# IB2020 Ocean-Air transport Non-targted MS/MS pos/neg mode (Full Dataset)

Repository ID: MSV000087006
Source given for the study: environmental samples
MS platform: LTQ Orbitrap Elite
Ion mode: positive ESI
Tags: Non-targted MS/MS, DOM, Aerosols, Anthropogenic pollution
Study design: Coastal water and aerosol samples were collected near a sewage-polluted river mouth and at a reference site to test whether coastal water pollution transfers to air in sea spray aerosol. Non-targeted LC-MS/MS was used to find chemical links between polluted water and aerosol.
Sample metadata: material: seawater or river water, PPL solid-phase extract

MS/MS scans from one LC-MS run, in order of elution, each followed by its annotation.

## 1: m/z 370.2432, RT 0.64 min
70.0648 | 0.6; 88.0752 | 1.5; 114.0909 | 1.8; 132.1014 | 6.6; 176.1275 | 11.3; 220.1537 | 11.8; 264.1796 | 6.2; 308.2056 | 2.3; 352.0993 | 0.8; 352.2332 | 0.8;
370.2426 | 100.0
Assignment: The ion is C16H36NO8+.
Assigned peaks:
- 70.0648 = C4H8N+
- 88.0752 = C4H10NO+
- 114.0909 = C6H12NO+
- 132.1014 = C6H14NO2+
- 176.1275 = C8H18NO3+
- 220.1537 = C10H22NO4+
- 264.1796 = C12H26NO5+
- 308.2056 = C14H30NO6+ (C2H6O2 lost)
- 370.2426 = precursor

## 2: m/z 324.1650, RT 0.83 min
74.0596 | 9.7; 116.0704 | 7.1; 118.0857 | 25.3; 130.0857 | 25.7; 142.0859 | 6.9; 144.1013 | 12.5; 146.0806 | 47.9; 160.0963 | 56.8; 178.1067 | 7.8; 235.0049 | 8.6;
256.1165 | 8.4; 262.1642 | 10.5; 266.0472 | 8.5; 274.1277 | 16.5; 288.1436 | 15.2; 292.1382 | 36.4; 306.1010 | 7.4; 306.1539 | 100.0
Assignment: No annotation.

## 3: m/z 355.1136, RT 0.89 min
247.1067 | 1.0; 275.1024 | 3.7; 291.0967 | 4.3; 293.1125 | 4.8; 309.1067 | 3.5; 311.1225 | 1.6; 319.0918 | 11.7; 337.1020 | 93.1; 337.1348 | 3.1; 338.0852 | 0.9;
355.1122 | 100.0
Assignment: Ion C15H19N2O8+, likely [M+H]+ of C15H18N2O8; structure open.
Structure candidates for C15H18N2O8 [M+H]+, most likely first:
- O=C(O)CCCC(NC=CC1=CC(C(=O)O)=NC(C(=O)O)C1)C(=O)O (in silico), p=0.08
- Nc1c(CC(=O)O)c(N)c(CC(=O)O)c(CC(=O)O)c1CCC(=O)O, p=0.04
- Nc1c(CCC(=O)O)c(CC(=O)O)c(N)c(CC(=O)O)c1CC(=O)O, p=0.03
- other, p=0.85
Assigned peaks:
- 291.0967 = C14H15N2O5+ (CH2O2 + H2O lost)
- 293.1125 = C14H17N2O5+ (CH2O3 lost)
- 319.0918 = C15H15N2O6+ (2 H2O lost)
- 337.1020 = C15H17N2O7+ (H2O lost)
- 355.1122 = precursor

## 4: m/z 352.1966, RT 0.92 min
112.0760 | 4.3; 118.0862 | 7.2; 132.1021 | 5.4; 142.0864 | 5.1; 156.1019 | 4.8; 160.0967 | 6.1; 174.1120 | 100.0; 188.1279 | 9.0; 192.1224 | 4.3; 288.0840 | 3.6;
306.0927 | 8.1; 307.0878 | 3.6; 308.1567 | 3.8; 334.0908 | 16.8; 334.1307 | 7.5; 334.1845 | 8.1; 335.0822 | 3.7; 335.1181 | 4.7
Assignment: The ion is C15H30NO8+.
Assigned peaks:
- 112.0760 = C6H10NO+
- 118.0862 = C5H12NO2+
- 132.1021 = C6H14NO2+
- 142.0864 = C7H12NO2+
- 156.1019 = C8H14NO2+
- 160.0967 = C7H14NO3+
- 174.1120 = C8H16NO3+
- 188.1279 = C9H18NO3+
- 192.1224 = C8H18NO4+
- 334.1845 = C15H28NO7+ (H2O lost)

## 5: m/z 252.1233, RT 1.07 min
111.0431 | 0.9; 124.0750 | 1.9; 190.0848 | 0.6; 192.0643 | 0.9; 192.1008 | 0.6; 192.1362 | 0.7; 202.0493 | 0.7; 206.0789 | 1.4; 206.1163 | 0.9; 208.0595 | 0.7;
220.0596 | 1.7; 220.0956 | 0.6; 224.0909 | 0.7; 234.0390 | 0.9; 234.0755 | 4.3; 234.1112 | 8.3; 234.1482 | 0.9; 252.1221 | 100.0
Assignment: Ion C13H18NO4+, likely [M+H]+ of C13H17NO4; structure open.
Assigned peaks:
- 111.0431 = C6H7O2+
- 124.0750 = C7H10NO+
- 190.0848 = C11H12NO2+ (C2H6O2 lost)
- 192.0643 = C10H10NO3+ (C3H8O lost)
- 192.1008 = C11H14NO2+ (C2H4O2 lost)
- 206.1163 = C12H16NO2+ (CH2O2 lost)
- 208.0595 = C10H10NO4+ (C3H8 lost)
- 220.0956 = C12H14NO3+ (CH4O lost)
- 224.0909 = C11H14NO4+ (C2H4 lost)
- 234.1112 = C13H16NO3+ (H2O lost)
- 252.1221 = precursor

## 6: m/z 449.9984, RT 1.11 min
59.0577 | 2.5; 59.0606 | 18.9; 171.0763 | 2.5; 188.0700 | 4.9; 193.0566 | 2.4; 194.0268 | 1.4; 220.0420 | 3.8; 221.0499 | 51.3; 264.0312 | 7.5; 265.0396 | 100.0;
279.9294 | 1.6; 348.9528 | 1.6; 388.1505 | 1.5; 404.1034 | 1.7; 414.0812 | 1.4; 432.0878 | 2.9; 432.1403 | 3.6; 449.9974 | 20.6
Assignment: No annotation.

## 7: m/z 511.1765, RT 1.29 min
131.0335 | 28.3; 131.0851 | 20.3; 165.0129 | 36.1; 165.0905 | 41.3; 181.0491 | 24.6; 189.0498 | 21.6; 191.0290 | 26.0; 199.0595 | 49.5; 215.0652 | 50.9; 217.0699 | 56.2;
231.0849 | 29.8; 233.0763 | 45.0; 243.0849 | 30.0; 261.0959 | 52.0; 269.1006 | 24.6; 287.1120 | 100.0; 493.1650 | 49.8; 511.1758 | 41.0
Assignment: Formula only (level 4): ion C19H31N2O14+; adduct uncertain.
Assigned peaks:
- 131.0335 = C5H7O4+
- 131.0851 = C10H11+
- 165.0129 = C3H5N2O6+
- 165.0905 = C10H13O2+
- 181.0491 = C9H9O4+
- 189.0498 = C6H9N2O5+
- 191.0290 = C5H7N2O6+
- 199.0595 = C9H11O5+
- 215.0652 = C8H11N2O5+
- 217.0699 = C9H13O6+
- 231.0849 = C10H15O6+
- 233.0763 = C8H13N2O6+
- 243.0849 = C11H15O6+
- 261.0959 = C11H17O7+
- 269.1006 = C13H17O6+
- 287.1120 = C13H19O7+
- 493.1650 = C19H29N2O13+ (H2O lost)
- 511.1758 = precursor

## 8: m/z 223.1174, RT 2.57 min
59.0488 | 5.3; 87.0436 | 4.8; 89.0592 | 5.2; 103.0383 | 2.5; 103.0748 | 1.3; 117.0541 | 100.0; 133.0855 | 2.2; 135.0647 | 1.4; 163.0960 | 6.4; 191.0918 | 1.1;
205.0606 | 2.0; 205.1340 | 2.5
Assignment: The ion is C9H19O6+.
Assigned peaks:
- 59.0488 = C3H7O+
- 87.0436 = C4H7O2+
- 89.0592 = C4H9O2+
- 117.0541 = C5H9O3+
- 163.0960 = C7H15O4+ (C2H4O2 lost)

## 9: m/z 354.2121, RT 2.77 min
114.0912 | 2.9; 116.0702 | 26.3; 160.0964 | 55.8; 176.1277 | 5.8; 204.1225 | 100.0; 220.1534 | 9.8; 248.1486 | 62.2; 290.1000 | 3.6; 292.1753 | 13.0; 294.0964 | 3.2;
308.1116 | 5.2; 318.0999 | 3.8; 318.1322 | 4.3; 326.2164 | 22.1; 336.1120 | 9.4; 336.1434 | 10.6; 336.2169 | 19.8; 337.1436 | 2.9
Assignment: Ion C15H32NO8+, likely [M+H]+ of C15H31NO8; structure open.
Assigned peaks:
- 116.0702 = C5H10NO2+
- 160.0964 = C7H14NO3+
- 176.1277 = C8H18NO3+
- 204.1225 = C9H18NO4+
- 220.1534 = C10H22NO4+
- 248.1486 = C11H22NO5+
- 326.2164 = C14H32NO7+ (CO lost)

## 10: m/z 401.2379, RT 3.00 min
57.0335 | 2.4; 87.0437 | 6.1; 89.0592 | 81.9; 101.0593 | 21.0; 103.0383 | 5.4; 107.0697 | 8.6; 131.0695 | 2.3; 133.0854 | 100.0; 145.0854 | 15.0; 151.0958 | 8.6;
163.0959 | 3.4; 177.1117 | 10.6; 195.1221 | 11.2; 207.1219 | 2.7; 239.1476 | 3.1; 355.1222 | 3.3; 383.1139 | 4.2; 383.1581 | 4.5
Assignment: Ion C17H37O10+, likely [M+H]+ of C17H36O10; structure open.
Structure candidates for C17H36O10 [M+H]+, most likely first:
- OCCOCCOCCOCCOCC(O)COCCOCCOCCO (in silico), p=0.08
- OCCOCCOCCOCCOCC(CO)OCCOCCOCCO (in silico), p=0.03
- other, p=0.89
Assigned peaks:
- 87.0437 = C4H7O2+
- 89.0592 = C4H9O2+
- 101.0593 = C5H9O2+
- 103.0383 = C4H7O3+
- 107.0697 = C4H11O3+
- 133.0854 = C6H13O3+
- 145.0854 = C7H13O3+
- 151.0958 = C6H15O4+
- 177.1117 = C8H17O4+
- 195.1221 = C8H19O5+

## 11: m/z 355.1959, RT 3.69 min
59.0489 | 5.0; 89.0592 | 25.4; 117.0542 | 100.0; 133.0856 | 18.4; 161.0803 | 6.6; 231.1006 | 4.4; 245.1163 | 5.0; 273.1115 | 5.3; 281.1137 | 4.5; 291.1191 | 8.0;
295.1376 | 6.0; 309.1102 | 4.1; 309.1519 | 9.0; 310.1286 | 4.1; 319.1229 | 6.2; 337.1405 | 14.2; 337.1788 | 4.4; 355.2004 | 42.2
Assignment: Ion C15H31O9+, likely [M+H]+ of C15H30O9; structure open.
Structure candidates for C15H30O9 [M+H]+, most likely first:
- COC(=O)COCCOCCOCCOCCOCCOCCO, p=0.38
- O=C(O)CCOCCOCCOCCOCCOCCOCCO, p=0.13
- other, p=0.49
Assigned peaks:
- 59.0489 = C3H7O+
- 89.0592 = C4H9O2+
- 117.0542 = C5H9O3+
- 133.0856 = C6H13O3+
- 161.0803 = C7H13O4+
- 295.1376 = C12H23O8+ (C3H8O lost)

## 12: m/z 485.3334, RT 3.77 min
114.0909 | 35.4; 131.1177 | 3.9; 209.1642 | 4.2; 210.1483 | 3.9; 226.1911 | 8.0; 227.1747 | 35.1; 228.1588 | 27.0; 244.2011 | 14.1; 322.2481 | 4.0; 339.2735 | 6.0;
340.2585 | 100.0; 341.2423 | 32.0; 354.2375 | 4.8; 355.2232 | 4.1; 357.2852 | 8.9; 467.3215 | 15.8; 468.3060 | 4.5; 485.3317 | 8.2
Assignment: Ion C24H45N4O6+, likely [M+H]+ of C24H44N4O6; structure open.
Structure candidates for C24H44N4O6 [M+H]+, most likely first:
- NC(=O)CCCCCNC(=O)CCCCCNC(=O)CCCCCNC(=O)CCCCC(=O)O (in silico), p=0.13
- other, p=0.87
Assigned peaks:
- 114.0909 = C6H12NO+
- 209.1642 = C12H21N2O+
- 226.1911 = C12H24N3O+
- 227.1747 = C12H23N2O2+
- 228.1588 = C12H22NO3+
- 244.2011 = C12H26N3O2+
- 339.2735 = C18H35N4O2+
- 340.2585 = C18H34N3O3+
- 341.2423 = C18H33N2O4+
- 354.2375 = C18H32N3O4+
- 357.2852 = C18H37N4O3+
- 467.3215 = C24H43N4O5+ (H2O lost)
- 468.3060 = C24H42N3O6+ (NH3 lost)
- 485.3317 = precursor

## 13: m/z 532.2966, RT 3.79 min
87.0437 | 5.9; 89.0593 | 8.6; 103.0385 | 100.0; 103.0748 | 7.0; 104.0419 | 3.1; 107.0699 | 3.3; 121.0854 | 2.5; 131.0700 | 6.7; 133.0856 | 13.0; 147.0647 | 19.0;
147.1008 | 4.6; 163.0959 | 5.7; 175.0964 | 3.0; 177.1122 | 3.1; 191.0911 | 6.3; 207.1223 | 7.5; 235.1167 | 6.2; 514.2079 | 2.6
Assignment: Ion C22H46NO13+, likely [M+NH4]+ of C22H42O13; structure open. Class: Carboxylic acids and derivatives.
Structure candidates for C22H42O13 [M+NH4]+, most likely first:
- COC(=O)CCOCCOCCOCCOCCOCCOCCOCCOCCOCC(=O)O, p=0.21
- O=CCOCCOCCOCCOCCOCCOCCOCCOCCOCCOCC(=O)O, p=0.18
- COC(=O)COCCOCCOCCOCCOCCOCCOCCOCCOCC(=O)OC, p=0.06
- CC(=O)OCCOCCOCCOCCOCCOCCOCCOCCOCCOCC(=O)O, p=0.06
- other, p=0.49
Assigned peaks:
- 87.0437 = C4H7O2+
- 89.0593 = C4H9O2+
- 103.0385 = C4H7O3+
- 103.0748 = C5H11O2+
- 131.0700 = C6H11O3+
- 133.0856 = C6H13O3+
- 147.0647 = C6H11O4+
- 147.1008 = C7H15O3+
- 163.0959 = C7H15O4+
- 191.0911 = C8H15O5+
- 207.1223 = C9H19O5+
- 235.1167 = C10H19O6+

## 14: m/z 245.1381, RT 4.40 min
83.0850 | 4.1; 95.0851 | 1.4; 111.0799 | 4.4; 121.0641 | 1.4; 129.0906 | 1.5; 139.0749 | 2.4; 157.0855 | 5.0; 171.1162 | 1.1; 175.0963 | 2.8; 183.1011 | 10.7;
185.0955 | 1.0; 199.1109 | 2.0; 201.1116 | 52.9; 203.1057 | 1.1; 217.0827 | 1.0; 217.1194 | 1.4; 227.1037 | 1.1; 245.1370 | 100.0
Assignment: The ion is C12H21O5+.
Structure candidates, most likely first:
- 1,4,7-trioxacyclopentadecane-8,15-dione, O=C1CCCCCCC(=O)OCCOCCO1 as [M+H]+, p=0.35
- bis(2-hydroxyethyl) octanedioate, O=C(CCCCCCC(=O)OCCO)OCCO as [M+H-H2O]+, p=0.08
- other, p=0.57
Assigned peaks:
- 83.0850 = C6H11+
- 111.0799 = C7H11O+
- 139.0749 = C8H11O2+
- 157.0855 = C8H13O3+ (C4H8O2 lost)
- 175.0963 = C8H15O4+ (C4H6O lost)
- 183.1011 = C10H15O3+ (C2H6O2 lost)
- 201.1116 = C10H17O4+ (C2H4O lost)
- 245.1370 = precursor

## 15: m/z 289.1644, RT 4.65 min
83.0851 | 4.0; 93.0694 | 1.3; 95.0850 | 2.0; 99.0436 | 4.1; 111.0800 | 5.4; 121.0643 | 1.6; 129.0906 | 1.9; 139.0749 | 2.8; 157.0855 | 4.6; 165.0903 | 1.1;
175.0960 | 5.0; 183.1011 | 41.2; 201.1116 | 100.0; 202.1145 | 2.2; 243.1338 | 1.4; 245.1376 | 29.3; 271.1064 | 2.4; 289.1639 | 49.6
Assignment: Ion C14H25O6+, likely [M+H]+ of C14H24O6; structure open.
Structure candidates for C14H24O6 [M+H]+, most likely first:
- O=C1CCCCCCC(=O)OCCOCCOCCO1 (in silico), p=0.16
- other, p=0.84
Assigned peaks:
- 83.0851 = C6H11+
- 99.0436 = C5H7O2+
- 111.0800 = C7H11O+
- 157.0855 = C8H13O3+
- 175.0960 = C8H15O4+
- 183.1011 = C10H15O3+
- 201.1116 = C10H17O4+ (C4H8O2 lost)
- 245.1376 = C12H21O5+ (C2H4O lost)
- 289.1639 = precursor

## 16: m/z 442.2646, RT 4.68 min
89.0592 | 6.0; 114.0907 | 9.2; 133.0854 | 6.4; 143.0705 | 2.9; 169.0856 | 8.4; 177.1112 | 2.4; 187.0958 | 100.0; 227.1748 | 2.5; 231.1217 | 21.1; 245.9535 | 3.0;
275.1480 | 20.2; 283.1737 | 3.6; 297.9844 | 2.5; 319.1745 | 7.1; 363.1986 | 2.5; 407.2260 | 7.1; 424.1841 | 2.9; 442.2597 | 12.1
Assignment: Ion C19H40NO10+, likely [M+NH4]+ of C19H36O10; structure open.
Structure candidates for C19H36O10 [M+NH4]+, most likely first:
- O=C(O)CCCCCC(=O)OCCOCCOCCOCCOCCOCCO (in silico), p=0.16
- other, p=0.84
Assigned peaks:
- 89.0592 = C4H9O2+
- 133.0854 = C6H13O3+
- 169.0856 = C9H13O3+
- 187.0958 = C9H15O4+
- 231.1217 = C11H19O5+
- 407.2260 = C19H35O9+ (H2O + NH3 lost)
- 442.2597 = precursor

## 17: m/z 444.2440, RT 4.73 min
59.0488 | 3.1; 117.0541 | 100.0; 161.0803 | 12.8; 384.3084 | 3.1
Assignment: Ion C18H38NO11+, likely [M+NH4]+ of C18H34O11; structure open. Class: Carboxylic acids and derivatives.
Structure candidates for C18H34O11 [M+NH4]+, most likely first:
- COC(=O)COCCOCCOCCOCCOCCOCCOCC(=O)OC, p=0.46
- O=C(O)CCOCCOCCOCCOCCOCCOCCOCCC(=O)O, p=0.05
- other, p=0.49
Assigned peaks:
- 117.0541 = C5H9O3+
- 161.0803 = C7H13O4+

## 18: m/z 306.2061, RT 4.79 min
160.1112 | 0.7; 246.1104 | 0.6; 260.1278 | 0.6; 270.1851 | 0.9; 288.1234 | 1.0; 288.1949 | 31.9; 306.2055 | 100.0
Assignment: Ion C18H28NO3+, likely [M+H]+ of C18H27NO3; structure open.
Structure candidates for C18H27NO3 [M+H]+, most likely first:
- Preubetain E, CN1C(CCCCCC(=O)O)CC(O)C1Cc1ccccc1, p=0.10
- CCCCCC(O)C=CCNC(Cc1ccccc1)C(=O)O, p=0.03
- CC(CCC(=O)O)C1CCC2C3CCC(=O)NC3=CCC12C, p=0.03
- other, p=0.84
Assigned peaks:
- 288.1949 = C18H26NO2+ (H2O lost)
- 306.2055 = precursor

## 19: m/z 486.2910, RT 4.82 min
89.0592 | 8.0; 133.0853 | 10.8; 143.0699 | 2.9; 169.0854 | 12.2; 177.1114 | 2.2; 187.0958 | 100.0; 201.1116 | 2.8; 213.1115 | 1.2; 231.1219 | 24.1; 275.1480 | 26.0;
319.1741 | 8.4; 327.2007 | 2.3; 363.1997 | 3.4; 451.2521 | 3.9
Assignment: Ion C21H44NO11+, likely [M+NH4]+ of C21H40O11; structure open.
Structure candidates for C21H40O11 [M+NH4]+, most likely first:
- O=C(O)CCCCCC(=O)OCCOCCOCCOCCOCCOCCOCCO (in silico), p=0.16
- other, p=0.84
Assigned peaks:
- 89.0592 = C4H9O2+
- 133.0853 = C6H13O3+
- 169.0854 = C9H13O3+
- 187.0958 = C9H15O4+
- 231.1219 = C11H19O5+

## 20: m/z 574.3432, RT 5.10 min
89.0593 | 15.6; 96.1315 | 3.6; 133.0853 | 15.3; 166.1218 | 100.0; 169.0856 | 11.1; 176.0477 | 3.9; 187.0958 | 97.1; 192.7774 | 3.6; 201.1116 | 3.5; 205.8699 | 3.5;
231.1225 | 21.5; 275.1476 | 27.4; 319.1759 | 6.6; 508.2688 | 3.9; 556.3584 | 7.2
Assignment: The ion is C25H52NO13+.
Assigned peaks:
- 89.0593 = C4H9O2+
- 133.0853 = C6H13O3+
- 166.1218 = C10H16NO+
- 169.0856 = C9H13O3+
- 187.0958 = C9H15O4+
- 231.1225 = C11H19O5+
- 275.1476 = C13H23O6+

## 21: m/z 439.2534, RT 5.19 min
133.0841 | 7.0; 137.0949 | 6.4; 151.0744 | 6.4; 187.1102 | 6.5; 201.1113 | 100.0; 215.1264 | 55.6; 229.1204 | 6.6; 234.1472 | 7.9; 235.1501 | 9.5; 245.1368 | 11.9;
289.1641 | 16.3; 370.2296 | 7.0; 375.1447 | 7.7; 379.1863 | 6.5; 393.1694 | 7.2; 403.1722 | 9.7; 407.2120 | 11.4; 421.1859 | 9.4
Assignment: The ion is C20H39O10+. Another ion of the same compound would help confirm this.
Assigned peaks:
- 137.0949 = C9H13O+
- 151.0744 = C9H11O2+
- 187.1102 = C13H15O+
- 201.1113 = C10H17O4+
- 215.1264 = C11H19O4+
- 229.1204 = C15H17O2+
- 245.1368 = C12H21O5+
- 289.1641 = C14H25O6+

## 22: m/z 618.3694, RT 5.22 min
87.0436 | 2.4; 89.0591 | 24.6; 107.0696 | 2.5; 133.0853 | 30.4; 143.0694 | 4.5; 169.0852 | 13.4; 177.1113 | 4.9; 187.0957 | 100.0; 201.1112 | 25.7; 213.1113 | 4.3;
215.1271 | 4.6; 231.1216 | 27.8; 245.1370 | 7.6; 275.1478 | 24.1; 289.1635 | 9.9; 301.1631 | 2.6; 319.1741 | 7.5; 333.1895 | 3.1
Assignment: Ion C27H56NO14+, likely [M+NH4]+ of C27H52O14; structure open.
Assigned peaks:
- 89.0591 = C4H9O2+
- 133.0853 = C6H13O3+
- 143.0694 = C7H11O3+
- 169.0852 = C9H13O3+
- 177.1113 = C8H17O4+
- 187.0957 = C9H15O4+
- 201.1112 = C10H17O4+
- 213.1113 = C11H17O4+
- 215.1271 = C11H19O4+
- 231.1216 = C11H19O5+
- 245.1370 = C12H21O5+
- 275.1478 = C13H23O6+
- 289.1635 = C14H25O6+
- 319.1741 = C15H27O7+

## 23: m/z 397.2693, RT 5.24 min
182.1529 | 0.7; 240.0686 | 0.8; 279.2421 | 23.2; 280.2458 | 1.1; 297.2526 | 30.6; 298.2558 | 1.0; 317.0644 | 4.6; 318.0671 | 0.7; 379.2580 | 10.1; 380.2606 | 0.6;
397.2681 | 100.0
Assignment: Tentative composition C21H37N2O5+.
Assigned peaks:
- 279.2421 = C17H31N2O+
- 297.2526 = C17H33N2O2+
- 379.2580 = C21H35N2O4+ (H2O lost)
- 397.2681 = precursor

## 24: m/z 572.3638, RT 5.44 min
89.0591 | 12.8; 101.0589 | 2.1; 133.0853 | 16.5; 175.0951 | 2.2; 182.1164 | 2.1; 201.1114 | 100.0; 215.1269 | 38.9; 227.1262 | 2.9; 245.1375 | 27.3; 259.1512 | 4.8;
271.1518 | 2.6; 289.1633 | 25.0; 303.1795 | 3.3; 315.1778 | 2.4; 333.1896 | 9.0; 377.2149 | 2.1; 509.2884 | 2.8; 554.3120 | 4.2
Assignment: Ion C26H54NO12+, likely [M+NH4]+ of C26H50O12; structure open.
Assigned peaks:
- 89.0591 = C4H9O2+
- 133.0853 = C6H13O3+
- 201.1114 = C10H17O4+
- 215.1269 = C11H19O4+
- 245.1375 = C12H21O5+
- 289.1633 = C14H25O6+

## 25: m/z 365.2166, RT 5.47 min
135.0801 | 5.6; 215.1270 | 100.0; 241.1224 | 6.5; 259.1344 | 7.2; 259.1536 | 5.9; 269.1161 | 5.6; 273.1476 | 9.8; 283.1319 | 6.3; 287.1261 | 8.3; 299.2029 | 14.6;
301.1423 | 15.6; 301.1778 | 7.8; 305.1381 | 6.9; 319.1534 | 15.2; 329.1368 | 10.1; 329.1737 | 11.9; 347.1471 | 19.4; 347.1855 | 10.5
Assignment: Ion C17H33O8+, likely [M+H]+ of C17H32O8; structure open.
Structure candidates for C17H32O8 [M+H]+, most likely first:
- bis[2-(2-hydroxyethoxy)ethyl] nonanedioate, O=C(CCCCCCCC(=O)OCCOCCO)OCCOCCO, p=0.15
- O=C(O)CCCCCCCC(=O)OCCOCCOCCOCCO (in silico), p=0.07
- other, p=0.78
Assigned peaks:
- 135.0801 = C9H11O+
- 215.1270 = C11H19O4+
- 259.1536 = C13H23O5+

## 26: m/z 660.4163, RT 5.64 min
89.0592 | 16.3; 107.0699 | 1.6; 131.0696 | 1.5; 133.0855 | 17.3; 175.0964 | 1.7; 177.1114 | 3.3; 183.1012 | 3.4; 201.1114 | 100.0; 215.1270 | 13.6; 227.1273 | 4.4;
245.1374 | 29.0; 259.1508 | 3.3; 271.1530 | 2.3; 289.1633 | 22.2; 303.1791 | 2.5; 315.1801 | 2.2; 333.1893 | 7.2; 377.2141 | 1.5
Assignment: Ion C30H62NO14+, likely [M+NH4]+ of C30H58O14; structure open.
Assigned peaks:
- 89.0592 = C4H9O2+
- 133.0855 = C6H13O3+
- 201.1114 = C10H17O4+
- 215.1270 = C11H19O4+
- 227.1273 = C12H19O4+
- 245.1374 = C12H21O5+
- 289.1633 = C14H25O6+
- 333.1893 = C16H29O7+

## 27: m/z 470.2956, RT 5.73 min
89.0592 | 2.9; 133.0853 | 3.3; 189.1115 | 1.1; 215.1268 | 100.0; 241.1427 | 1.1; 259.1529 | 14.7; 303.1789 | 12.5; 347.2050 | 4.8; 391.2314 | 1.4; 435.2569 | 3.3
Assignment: Ion C21H44NO10+, likely [M+NH4]+ of C21H40O10; structure open.
Structure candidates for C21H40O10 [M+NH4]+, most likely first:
- O=C(O)CCCCCCCC(=O)OCCOCCOCCOCCOCCOCCO (in silico), p=0.21
- other, p=0.79
Assigned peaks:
- 215.1268 = C11H19O4+

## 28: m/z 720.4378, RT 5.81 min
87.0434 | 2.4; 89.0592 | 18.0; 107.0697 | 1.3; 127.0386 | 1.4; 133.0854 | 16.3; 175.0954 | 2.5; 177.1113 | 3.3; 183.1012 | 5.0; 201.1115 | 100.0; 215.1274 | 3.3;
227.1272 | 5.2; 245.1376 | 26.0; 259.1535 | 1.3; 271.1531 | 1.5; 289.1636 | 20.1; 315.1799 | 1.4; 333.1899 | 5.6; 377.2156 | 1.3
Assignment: Ion C32H66NO16+, likely [M+NH4]+ of C32H62O16; structure open.
Structure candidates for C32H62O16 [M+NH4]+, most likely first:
- O=C(CCCCCCC(=O)OCCOCCOCCOCCOCCOCCO)OCCOCCOCCOCCOCCOCCO (in silico), p=0.08
- O=C(O)CCCCCCC(=O)OCCOCCOCCOCCOCCOCCOCCOCCOCCOCCOCCOCCO (in silico), p=0.08
- other, p=0.84
Assigned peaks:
- 89.0592 = C4H9O2+
- 133.0854 = C6H13O3+
- 183.1012 = C10H15O3+
- 201.1115 = C10H17O4+
- 227.1272 = C12H19O4+
- 245.1376 = C12H21O5+
- 289.1636 = C14H25O6+
- 333.1899 = C16H29O7+

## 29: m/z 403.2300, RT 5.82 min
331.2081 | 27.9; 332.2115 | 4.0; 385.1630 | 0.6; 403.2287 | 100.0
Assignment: The ion is C18H36NaO8+.
Assigned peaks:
- 331.2081 = C15H32NaO6+ (C3H4O2 lost)
- 403.2287 = precursor
